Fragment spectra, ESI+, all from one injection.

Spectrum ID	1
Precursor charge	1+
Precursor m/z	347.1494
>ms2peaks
  peak 85.064 / 1577 [C5H9O+]
  peak 175.039 / 2619 [C10H7O3+]
  peak 187.039 / 195
  peak 189.016 / 269
  peak 189.056 / 217
  peak 191.033 / 441
  peak 199.073 / 297
  peak 203.031 / 640
  peak 203.074 / 467
  peak 204.037 / 208
  peak 217.086 / 604 [C13H13O3+]
  peak 227.070 / 4692 [C14H11O3+]
  peak 228.073 / 1036
  peak 245.082 / 9999 [C14H13O4+]
  peak 246.082 / 1180
  peak 329.139 / 5898 [C19H21O5+ (H2O lost)]
  peak 330.138 / 1443
  peak 331.145 / 304
END
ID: C19H23O6+; most likely C19H22O6 as [M+H]+. No structure assigned. Class: Coumarins and derivatives. Confidence 0.99. RT = 5.9 min.
Possible structures for C19H22O6 [M+H]+ (probability): CC(C)CC(=O)OC1C(O)c2c(ccc3ccc(=O)oc23)OC1(C)C 0.47; CCC(C)C(=O)OC1C(O)c2c(ccc3ccc(=O)oc23)OC1(C)C 0.08; CC(C)CC(=O)OC1c2c(ccc3ccc(=O)oc23)OC(C)(C)C1O 0.03; not listed 0.42

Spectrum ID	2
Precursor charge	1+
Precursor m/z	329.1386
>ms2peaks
  peak 85.065 / 1409 [C5H9O+]
  peak 149.061 / 318
  peak 171.077 / 307
  peak 175.040 / 1598 [C10H7O3+]
  peak 176.040 / 292
  peak 181.068 / 224
  peak 199.075 / 368
  peak 217.085 / 696
  peak 227.025 / 217
  peak 227.070 / 4465 [C14H11O3+]
  peak 228.073 / 801
  peak 239.070 / 386
  peak 245.081 / 9999 [C14H13O4+ (C5H8O lost)]
  peak 246.085 / 1576
  peak 271.093 / 300
  peak 325.096 / 189
  peak 327.158 / 1633
  peak 329.138 / 5224 [precursor]
END
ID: The ion is C19H21O5+. Class: Coumarins and derivatives. Confidence 1.00. RT = 5.9 min.
Possible structures for C19H22O6 [M+H-H2O]+ (probability): CC(C)CC(=O)OC1C(O)c2c(ccc3ccc(=O)oc23)OC1(C)C 0.13; not listed 0.87

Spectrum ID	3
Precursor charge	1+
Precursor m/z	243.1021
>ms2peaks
  peak 128.060 / 142
  peak 131.050 / 761 [C9H7O+]
  peak 145.065 / 107 [C10H9O+ (C5H6O2 lost)]
  peak 155.082 / 105
  peak 159.045 / 276 [C10H7O2+ (C5H8O lost)]
  peak 171.046 / 112
  peak 173.060 / 395 [C11H9O2+ (C4H6O lost)]
  peak 175.039 / 384 [C10H7O3+ (C5H8 lost)]
  peak 185.060 / 163 [C12H9O2+ (C3H6O lost)]
  peak 187.039 / 637 [C11H7O3+ (C4H8 lost)]
  peak 189.018 / 117
  peak 189.055 / 2336 [C11H9O3+ (C4H6 lost)]
  peak 190.058 / 214
  peak 201.054 / 727
  peak 203.068 / 134
  peak 212.086 / 113
  peak 213.054 / 349 [C13H9O3+ (C2H6 lost)]
  peak 243.102 / 9999 [precursor]
END
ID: The ion is C15H15O3+. Confidence 1.00. RT = 6.1 min

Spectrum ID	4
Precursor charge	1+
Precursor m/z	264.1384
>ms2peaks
  peak 91.052 / 103
  peak 103.055 / 562 [C8H7+]
  peak 131.013 / 181
  peak 131.049 / 9999 [C9H7O+]
  peak 132.053 / 875
  peak 134.095 / 1492
  peak 135.007 / 109
  peak 241.011 / 100
  peak 264.138 / 5004 [precursor]
END
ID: The ion is C18H18NO+. Confidence 0.97. RT = 6.3 min

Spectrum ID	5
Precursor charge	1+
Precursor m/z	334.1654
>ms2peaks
  peak 85.064 / 1980 [C5H9O+]
  peak 105.024 / 853
  peak 144.056 / 751
  peak 149.060 / 9999 [C9H9O2+]
  peak 150.061 / 853
  peak 155.141 / 785
  peak 166.050 / 1570 [C8H8NO3+]
  peak 169.125 / 5424
  peak 204.920 / 648
  peak 232.091 / 1843
  peak 236.159 / 956
  peak 264.955 / 785
  peak 286.969 / 1092
  peak 308.901 / 887
  peak 313.057 / 1330
  peak 315.122 / 887
  peak 330.079 / 785
  peak 332.100 / 682
END
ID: The ion is C18H24NO5+. Confidence 0.91. RT = 6.5 min

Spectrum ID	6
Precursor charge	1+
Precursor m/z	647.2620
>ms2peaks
  peak 335.126 / 9999 [C19H20NaO4+]
  peak 336.131 / 1693
  peak 337.103 / 953
  peak 338.107 / 141
  peak 353.138 / 2624 [C19H22NaO5+]
  peak 354.136 / 422
  peak 376.154 / 298
  peak 644.261 / 104
  peak 647.261 / 339 [precursor]
END
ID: The ion is C38H40NaO8+. Class: Coumarins and derivatives. Confidence 0.97. RT = 7.1 min

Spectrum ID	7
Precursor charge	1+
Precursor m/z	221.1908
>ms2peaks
  peak 81.070 / 1103 [C6H9+]
  peak 105.072 / 1296
  peak 107.086 / 717 [C8H11+]
  peak 119.084 / 745
  peak 133.104 / 1351
  peak 135.116 / 1697
  peak 137.132 / 1296 [C10H17+ (C5H8O lost)]
  peak 147.115 / 1861
  peak 148.124 / 621 [C11H16+•]
  peak 149.133 / 1614 [C11H17+ (C4H8O lost)]
  peak 163.149 / 1765 [C12H19+ (C3H6O lost)]
  peak 175.148 / 869 [C13H19+ (C2H6O lost)]
  peak 193.194 / 648
  peak 195.052 / 1048
  peak 203.179 / 5405 [C15H23+ (H2O lost)]
  peak 204.183 / 1117
  peak 219.079 / 2014
  peak 221.189 / 9999 [precursor]
END
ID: The ion is C15H25O+. Confidence 0.99. RT = 8.0 min

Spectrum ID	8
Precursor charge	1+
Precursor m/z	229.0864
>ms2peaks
  peak 117.077 / 217
  peak 139.040 / 165 [C7H7O3+ (C7H6 lost)]
  peak 147.043 / 213
  peak 148.047 / 234
  peak 159.040 / 182
  peak 173.058 / 178
  peak 175.040 / 1802 [C10H7O3+ (C4H6 lost)]
  peak 186.961 / 217
  peak 187.041 / 295
  peak 189.048 / 169
  peak 201.056 / 208
  peak 204.969 / 213
  peak 211.078 / 217
  peak 213.056 / 421 [C13H9O3+ (CH4 lost)]
  peak 214.062 / 573 [C13H10O3+•]
  peak 216.092 / 165
  peak 227.074 / 217
  peak 229.086 / 9999 [precursor]
END
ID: The ion is C14H13O3+. Confidence 1.00. RT = 8.2 min.
Possible structures (probability): Marmesin, CC(C)(O)C1Cc2cc3ccc(=O)oc3cc2O1 as [M+H-H2O]+ 0.30; 2-prop-1-en-2-yl-2,3-dihydrofuro[2,3-g]chromen-6-one, C=C(C)C1Cc2cc3oc(=O)ccc3cc2O1 as [M+H]+ 0.10; angenomalin, C=C(C)C1Cc2c(ccc3ccc(=O)oc23)O1 as [M+H]+ 0.07; Aegelinol, CC1(C)Oc2cc3oc(=O)ccc3cc2CC1O as [M+H-H2O]+ 0.07; not listed 0.46

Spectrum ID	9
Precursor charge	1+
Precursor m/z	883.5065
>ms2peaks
  peak 119.089 / 1636
  peak 123.125 / 1301
  peak 133.101 / 1263 [C10H13+]
  peak 163.058 / 1525
  peak 189.130 / 1450
  peak 207.133 / 3049
  peak 259.218 / 1859
  peak 261.219 / 2304
  peak 281.176 / 8993 [C16H25O4+]
  peak 282.199 / 1784 [C20H26O+•]
  peak 335.255 / 4980
  peak 336.256 / 2268
  peak 541.396 / 9999 [C27H57O10+]
  peak 542.383 / 5761 [C30H54O8+•]
  peak 559.398 / 9774 [C34H55O6+]
  peak 560.408 / 3828 [C34H56O6+•]
  peak 657.812 / 1561
  peak 703.466 / 1859 [C37H67O12+]
END
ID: The ion is C46H75O16+. Confidence 0.94. RT = 8.5 min

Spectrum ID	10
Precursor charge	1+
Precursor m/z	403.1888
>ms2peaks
  peak 265.048 / 77
  peak 291.099 / 70
  peak 293.079 / 152
  peak 306.126 / 80
  peak 319.094 / 413 [C18H16NaO4+ (C6H12 lost)]
  peak 320.102 / 72
  peak 323.081 / 98
  peak 334.119 / 3318 [C19H19NaO4+•]
  peak 335.066 / 94
  peak 335.126 / 6225 [C19H20NaO4+ (C5H8 lost)]
  peak 336.127 / 828
  peak 337.128 / 198
  peak 342.135 / 118
  peak 352.127 / 199
  peak 376.148 / 75
  peak 403.188 / 9999 [precursor]
END
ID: C24H28NaO4+; most likely C24H28O4 as [M+Na]+. No structure assigned. Confidence 0.98. RT = 9.3 min.
Possible structures for C24H28O4 [M+Na]+ (probability): Ponfolin, C=CC(C)(C)Oc1c2c(c(C(C)(C)C=C)c3oc(=O)ccc13)OC(C)(C)C=C2 0.26; Clausarin, C=CC(C)(C)c1cc2c(O)c3c(c(C(C)(C)C=C)c2oc1=O)OC(C)(C)C=C3 0.04; not listed 0.70

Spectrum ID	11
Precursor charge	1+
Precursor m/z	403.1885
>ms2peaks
  peak 293.076 / 151
  peak 307.092 / 74
  peak 313.142 / 140
  peak 319.092 / 415
  peak 334.062 / 138
  peak 334.118 / 2790 [C19H19NaO4+•]
  peak 335.125 / 6952 [C19H20NaO4+ (C5H8 lost)]
  peak 336.127 / 918
  peak 337.133 / 363
  peak 352.123 / 95
  peak 353.135 / 87
  peak 375.144 / 92
  peak 376.148 / 153
  peak 403.189 / 9999 [precursor]
END
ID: C24H28NaO4+; most likely C24H28O4 as [M+Na]+. No structure assigned. Confidence 0.98. RT = 9.4 min.
Possible structures for C24H28O4 [M+Na]+ (probability): Ponfolin, C=CC(C)(C)Oc1c2c(c(C(C)(C)C=C)c3oc(=O)ccc13)OC(C)(C)C=C2 0.26; Clausarin, C=CC(C)(C)c1cc2c(O)c3c(c(C(C)(C)C=C)c2oc1=O)OC(C)(C)C=C3 0.04; not listed 0.70

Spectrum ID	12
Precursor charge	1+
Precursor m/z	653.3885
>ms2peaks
  peak 169.047 / 88 [C6H10NaO4+]
  peak 209.083 / 51
  peak 227.090 / 314 [C9H16NaO5+]
  peak 241.217 / 415 [C15H29O2+]
  peak 242.221 / 189
  peak 245.139 / 204 [C12H21O5+]
  peak 246.142 / 80
  peak 267.123 / 105 [C14H19O5+]
  peak 313.202 / 62 [C17H29O5+]
  peak 367.207 / 52
  peak 395.233 / 52
  peak 409.254 / 280
  peak 410.257 / 91
  peak 413.179 / 1192 [C18H30NaO9+]
  peak 414.181 / 263
  peak 449.293 / 190
  peak 453.210 / 138 [C21H34NaO9+]
  peak 653.388 / 9999 [precursor]
END
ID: C33H58NaO11+; most likely C33H58O11 as [M+Na]+. No structure assigned. Class: Carboxylic acids and derivatives. Confidence 0.91. RT = 10.1 min

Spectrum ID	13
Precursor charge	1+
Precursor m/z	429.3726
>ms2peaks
  peak 90.979 / 251
  peak 95.085 / 283 [C7H11+]
  peak 135.081 / 441 [C9H11O+]
  peak 137.097 / 479 [C9H13O+]
  peak 149.093 / 267
  peak 158.961 / 245
  peak 163.111 / 572
  peak 165.014 / 256
  peak 165.092 / 2646 [C10H13O2+]
  peak 166.093 / 294
  peak 177.090 / 354
  peak 179.101 / 354
  peak 191.107 / 572 [C12H15O2+]
  peak 201.124 / 294
  peak 205.124 / 566
  peak 219.141 / 523
  peak 427.304 / 512
  peak 429.375 / 9999 [precursor]
END
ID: The ion is C29H49O2+. Confidence 0.99. RT = 12.6 min

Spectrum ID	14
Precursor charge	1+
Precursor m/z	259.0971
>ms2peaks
  peak 154.958 / 236
  peak 177.056 / 280
  peak 189.056 / 540 [C11H9O3+ (C4H6O lost)]
  peak 201.057 / 273
  peak 205.051 / 1398 [C11H9O4+ (C4H6 lost)]
  peak 217.047 / 1000
  peak 217.087 / 466 [C13H13O3+ (C2H2O lost)]
  peak 218.053 / 261
  peak 225.917 / 341
  peak 227.069 / 640
  peak 229.050 / 1832 [C13H9O4+ (C2H6 lost)]
  peak 230.051 / 298
  peak 231.059 / 335
  peak 231.094 / 242
  peak 237.862 / 242
  peak 243.066 / 1372 [C14H11O4+ (CH4 lost)]
  peak 244.072 / 298 [C14H12O4+•]
  peak 259.098 / 9999 [precursor]
END
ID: The ion is C15H15O4+. Confidence 1.00. RT = 14.9 min

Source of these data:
Source: Citrus sinensis
Instrument: maXis 4G
Preparation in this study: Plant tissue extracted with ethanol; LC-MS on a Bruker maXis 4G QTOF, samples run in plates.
Health: Sick
Material: Leaf
Genotype: rootstock: Swingle
Hlb disease rating: 4
Strain: Valencia
Study: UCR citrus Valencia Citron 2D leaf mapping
